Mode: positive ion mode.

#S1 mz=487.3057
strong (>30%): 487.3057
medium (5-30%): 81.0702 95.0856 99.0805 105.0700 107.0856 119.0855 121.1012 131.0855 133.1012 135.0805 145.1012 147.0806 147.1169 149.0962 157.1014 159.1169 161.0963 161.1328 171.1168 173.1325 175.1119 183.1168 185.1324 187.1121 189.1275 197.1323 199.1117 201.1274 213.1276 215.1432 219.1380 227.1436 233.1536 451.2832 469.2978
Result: Fragments: 201.1274 C14H17O+, 189.1275 C13H17O+, 161.0963 C11H13O+, 119.0855 C9H11+, 107.0856 C8H11+, 99.0805 C6H11O+. The ion is C29H43O6+. Estimated probability 1.00. RT 3.8 min.

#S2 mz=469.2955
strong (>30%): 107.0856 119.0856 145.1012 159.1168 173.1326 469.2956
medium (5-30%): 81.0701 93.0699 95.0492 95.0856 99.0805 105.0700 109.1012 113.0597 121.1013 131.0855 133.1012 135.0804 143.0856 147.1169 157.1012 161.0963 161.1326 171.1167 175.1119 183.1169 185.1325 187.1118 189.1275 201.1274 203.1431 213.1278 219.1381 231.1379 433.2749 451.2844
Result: Peaks explained: 119.0856 C9H11+, 107.0856 C8H11+, 99.0805 C6H11O+. Tentative composition C29H41O5+. Estimated probability 0.70. RT 3.8 min.

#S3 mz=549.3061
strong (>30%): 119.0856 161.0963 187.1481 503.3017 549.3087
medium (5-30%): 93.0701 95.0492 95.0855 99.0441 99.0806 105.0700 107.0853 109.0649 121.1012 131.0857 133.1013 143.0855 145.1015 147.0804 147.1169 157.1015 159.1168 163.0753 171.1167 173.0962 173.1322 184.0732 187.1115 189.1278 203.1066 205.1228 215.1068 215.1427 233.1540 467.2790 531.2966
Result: Assigned ions: 503.3017 C29H43O7+, 187.1481 C14H19+, 161.0963 C11H13O+. Ion C30H45O9+; neutral C30H44O9, RDBE 9; structure open. RT 3.9 min.

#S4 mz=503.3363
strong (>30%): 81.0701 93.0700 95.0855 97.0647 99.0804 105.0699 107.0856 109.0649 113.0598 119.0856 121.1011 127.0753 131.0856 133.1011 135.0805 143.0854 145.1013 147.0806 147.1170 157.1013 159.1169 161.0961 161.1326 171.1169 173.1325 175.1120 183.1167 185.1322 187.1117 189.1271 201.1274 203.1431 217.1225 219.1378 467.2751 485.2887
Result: Fragments: 201.1274 C14H17O+, 171.1169 C13H15+, 119.0856 C9H11+, 107.0856 C8H11+. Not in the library, but it fragments like 11-Anhydro-16-oxoalisol A (CC(CC(O)C(O)C(C)(C)O)C1=C2C=CC3C4(C)CCC(=O)C(C)(C)C4CCC3(C)C2(C)CC1=O) offset by +15.9949 = +O. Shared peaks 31, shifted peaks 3. That gives C30H46O6 ([M+H]+). The scaffold is a hypothesis. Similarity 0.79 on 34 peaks. RT 3.9 min.

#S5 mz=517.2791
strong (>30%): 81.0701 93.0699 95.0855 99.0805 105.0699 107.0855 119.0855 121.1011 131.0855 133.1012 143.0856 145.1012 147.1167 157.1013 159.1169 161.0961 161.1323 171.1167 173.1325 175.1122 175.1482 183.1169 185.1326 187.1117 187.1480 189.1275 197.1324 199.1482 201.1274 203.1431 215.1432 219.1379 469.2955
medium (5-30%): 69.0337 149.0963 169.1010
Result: The ion is C29H41O8+. Another ion of the same compound would help confirm this. Estimated probability 0.92. RT 4.0 min.

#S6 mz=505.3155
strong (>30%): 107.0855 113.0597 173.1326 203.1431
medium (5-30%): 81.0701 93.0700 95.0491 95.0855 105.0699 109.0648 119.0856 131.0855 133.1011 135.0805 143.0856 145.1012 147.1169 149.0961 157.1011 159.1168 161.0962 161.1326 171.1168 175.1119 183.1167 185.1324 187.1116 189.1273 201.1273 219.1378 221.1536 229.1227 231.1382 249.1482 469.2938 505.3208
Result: Peaks explained: 203.1431 C14H19O+, 113.0597 C6H9O2+. Tentative composition C29H45O7+. Estimated probability 0.57. RT 4.0 min.

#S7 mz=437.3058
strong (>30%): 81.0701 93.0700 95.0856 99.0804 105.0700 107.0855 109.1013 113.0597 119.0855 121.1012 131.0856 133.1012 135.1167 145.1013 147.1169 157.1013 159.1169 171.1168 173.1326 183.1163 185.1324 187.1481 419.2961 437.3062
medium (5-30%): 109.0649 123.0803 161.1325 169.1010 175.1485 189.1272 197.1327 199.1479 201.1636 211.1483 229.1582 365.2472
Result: Peaks explained: 107.0855 C8H11+, 95.0856 C7H11+. The ion is C29H41O3+. Estimated probability 1.00. RT 4.0 min.

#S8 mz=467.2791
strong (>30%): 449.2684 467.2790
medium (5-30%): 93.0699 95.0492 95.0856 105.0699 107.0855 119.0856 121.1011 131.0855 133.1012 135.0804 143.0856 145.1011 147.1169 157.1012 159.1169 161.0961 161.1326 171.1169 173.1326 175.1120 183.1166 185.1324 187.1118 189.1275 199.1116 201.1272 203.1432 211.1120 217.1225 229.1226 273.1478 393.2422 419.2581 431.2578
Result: Fragment formulas: 449.2684 C29H37O4+, 431.2578 C29H35O3+, 201.1272 C14H17O+, 171.1169 C13H15+, 119.0856 C9H11+, 95.0492 C6H7O+. The ion is C29H39O5+. Estimated probability 0.96. RT 4.0 min.

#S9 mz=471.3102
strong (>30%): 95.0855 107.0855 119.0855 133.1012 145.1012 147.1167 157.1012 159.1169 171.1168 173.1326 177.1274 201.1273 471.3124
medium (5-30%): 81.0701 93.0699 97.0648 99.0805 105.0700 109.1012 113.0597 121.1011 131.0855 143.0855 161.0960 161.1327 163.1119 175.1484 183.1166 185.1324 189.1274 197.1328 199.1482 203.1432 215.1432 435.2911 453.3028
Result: Fragment formulas: 201.1273 C14H17O+, 107.0855 C8H11+. The ion is C29H43O5+. Estimated probability 0.98. RT 4.0 min.

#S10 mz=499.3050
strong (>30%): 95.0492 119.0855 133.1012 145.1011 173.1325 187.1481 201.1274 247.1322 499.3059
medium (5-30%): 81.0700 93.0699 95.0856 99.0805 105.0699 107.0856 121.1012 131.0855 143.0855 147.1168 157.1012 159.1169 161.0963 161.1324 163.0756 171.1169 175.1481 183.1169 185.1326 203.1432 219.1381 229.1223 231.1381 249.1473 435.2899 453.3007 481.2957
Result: The ion is C30H43O6+. Estimated probability 1.00. RT 4.1 min.

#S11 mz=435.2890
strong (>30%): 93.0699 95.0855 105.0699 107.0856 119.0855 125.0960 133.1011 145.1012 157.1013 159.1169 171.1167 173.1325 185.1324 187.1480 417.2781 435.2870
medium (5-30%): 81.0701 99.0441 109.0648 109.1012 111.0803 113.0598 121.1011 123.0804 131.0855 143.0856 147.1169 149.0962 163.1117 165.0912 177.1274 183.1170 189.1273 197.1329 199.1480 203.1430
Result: Peaks explained: 417.2781 C29H37O2+, 187.1480 C14H19+, 171.1167 C13H15+, 119.0855 C9H11+, 107.0856 C8H11+, 95.0855 C7H11+. Tentative composition C29H39O3+. Estimated probability 0.89. RT 4.1 min.

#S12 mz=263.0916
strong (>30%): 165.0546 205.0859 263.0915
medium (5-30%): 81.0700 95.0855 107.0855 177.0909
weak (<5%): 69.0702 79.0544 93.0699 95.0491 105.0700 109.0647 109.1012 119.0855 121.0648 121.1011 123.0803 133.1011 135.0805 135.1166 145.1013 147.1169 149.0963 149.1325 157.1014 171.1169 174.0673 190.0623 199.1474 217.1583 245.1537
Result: Main product ions: 205.0859 C12H13O3+, 177.0909 C11H13O2+, 165.0546 C9H9O3+, 81.0700 C6H9+. The ion is C14H15O5+. Estimated probability 0.99. RT 4.1 min.

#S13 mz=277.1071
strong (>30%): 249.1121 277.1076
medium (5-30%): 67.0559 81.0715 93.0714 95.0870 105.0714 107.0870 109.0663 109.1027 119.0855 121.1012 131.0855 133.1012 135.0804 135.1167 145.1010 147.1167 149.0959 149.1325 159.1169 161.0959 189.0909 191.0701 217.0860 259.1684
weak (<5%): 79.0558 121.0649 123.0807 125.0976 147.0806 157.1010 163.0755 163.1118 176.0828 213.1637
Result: The ion is C15H17O5+. Estimated probability 0.99. RT 4.1 min.

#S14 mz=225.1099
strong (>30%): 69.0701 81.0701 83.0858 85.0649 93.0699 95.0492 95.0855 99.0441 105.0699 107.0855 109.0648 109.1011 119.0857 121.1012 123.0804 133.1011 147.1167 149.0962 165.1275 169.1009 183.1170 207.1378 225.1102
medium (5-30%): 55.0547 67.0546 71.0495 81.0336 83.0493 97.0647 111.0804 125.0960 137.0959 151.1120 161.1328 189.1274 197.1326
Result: Fragment formulas: 95.0855 C7H11+, 81.0701 C6H9+, 69.0701 C5H9+. C10H18NaO4+; most likely C10H18O4 as [M+Na]+. No structure assigned. Estimated probability 0.94. RT 4.2 min.

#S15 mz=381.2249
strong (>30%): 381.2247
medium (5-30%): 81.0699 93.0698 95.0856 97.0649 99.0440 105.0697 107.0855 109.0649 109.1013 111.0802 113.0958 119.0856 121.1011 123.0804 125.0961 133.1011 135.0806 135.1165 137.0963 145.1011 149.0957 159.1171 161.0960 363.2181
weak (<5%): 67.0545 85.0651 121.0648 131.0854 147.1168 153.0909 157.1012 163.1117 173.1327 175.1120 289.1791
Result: Tentative composition C19H34NaO6+. Another ion of the same compound would help confirm this. Estimated probability 0.74. RT 4.2 min.

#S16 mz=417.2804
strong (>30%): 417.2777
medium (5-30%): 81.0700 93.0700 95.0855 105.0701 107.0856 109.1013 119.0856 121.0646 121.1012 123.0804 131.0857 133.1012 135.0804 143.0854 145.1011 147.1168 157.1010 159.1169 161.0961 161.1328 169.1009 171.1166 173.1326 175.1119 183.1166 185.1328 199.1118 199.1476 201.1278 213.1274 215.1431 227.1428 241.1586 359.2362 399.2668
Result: Peaks explained: 199.1118 C14H15O+, 107.0856 C8H11+. Formula C29H36O2 ([M+H]+), rings plus double bonds: 12. No structure assigned. RT 4.3 min.

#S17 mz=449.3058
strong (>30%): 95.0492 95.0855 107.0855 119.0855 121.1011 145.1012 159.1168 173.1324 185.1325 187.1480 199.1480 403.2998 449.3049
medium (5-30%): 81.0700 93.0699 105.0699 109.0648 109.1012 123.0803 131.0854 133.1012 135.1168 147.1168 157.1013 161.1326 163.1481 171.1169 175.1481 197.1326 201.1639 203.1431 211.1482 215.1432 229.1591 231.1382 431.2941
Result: Fragments: 403.2998 C29H39O+, 119.0855 C9H11+, 95.0492 C6H7O+. The ion is C30H41O3+. Estimated probability 1.00. RT 4.3 min.

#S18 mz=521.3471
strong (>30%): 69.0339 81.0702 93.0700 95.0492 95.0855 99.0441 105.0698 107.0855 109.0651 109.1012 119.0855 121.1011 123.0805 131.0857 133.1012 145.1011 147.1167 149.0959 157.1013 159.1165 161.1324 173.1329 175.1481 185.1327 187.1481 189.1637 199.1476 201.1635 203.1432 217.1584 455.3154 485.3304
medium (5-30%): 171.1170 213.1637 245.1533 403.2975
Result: Fragment formulas: 203.1432 C14H19O+, 187.1481 C14H19+, 119.0855 C9H11+, 107.0855 C8H11+, 99.0441 C5H7O2+, 95.0855 C7H11+. C30H49O7+; most likely C30H48O7 as [M+H]+. No structure assigned. Class: Steroids and steroid derivatives. Estimated probability 0.94. RT 4.3 min.
Structure candidates for C30H48O7 [M+H]+, most likely first: Platicodigenin, CC1(C)CCC2(C(=O)O)C(O)CC3(C)C(=CCC4C5(C)CC(O)C(O)C(CO)(CO)C5CCC43C)C2C1 0.43; CC1(C)CCC2(C(=O)O)CCC3(C)C(=CCC4C5(C)CC(O)C(O)C(CO)(CO)C5CCC43C)C2C1O 0.07; CC1CCC2(C(=O)O)CCC3(C)C(=CCC4C5(C)CC(O)C(O)(O)C(C)(CO)C5CCC43C)C2C1(C)O 0.03; CC1CCC23CCC4(C)C5(C)CCC6C(C)(CC(O)C(O)C6(CO)CO)C5CC(O)C4(OC2=O)C3C1C 0.03; something else 0.44

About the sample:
Source given for the study: environmental samples
MS platform: Q Exactive
Method: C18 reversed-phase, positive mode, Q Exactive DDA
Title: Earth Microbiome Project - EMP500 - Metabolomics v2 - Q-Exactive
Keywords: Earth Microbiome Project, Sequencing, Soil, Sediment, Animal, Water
